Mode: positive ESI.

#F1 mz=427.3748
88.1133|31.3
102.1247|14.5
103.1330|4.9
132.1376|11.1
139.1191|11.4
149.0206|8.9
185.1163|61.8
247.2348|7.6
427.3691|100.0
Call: Not annotated. Eluted at 11.2 min.

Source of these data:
Organism or sample type: Rattus norvegicus
Study design: Plasma metabolomics of rats selected for high or low response to training (HRT, LRT) or high or low intrinsic running capacity (HCR, LCR). Aged rats were trained or left untrained, and young, mature and old animals were compared.
Method: RP LC-QTOF
Strain: low capacity runner (LCR)
Time: 126 week of age
Material: plasma
Sex: Male
Treatment: untrained control
Data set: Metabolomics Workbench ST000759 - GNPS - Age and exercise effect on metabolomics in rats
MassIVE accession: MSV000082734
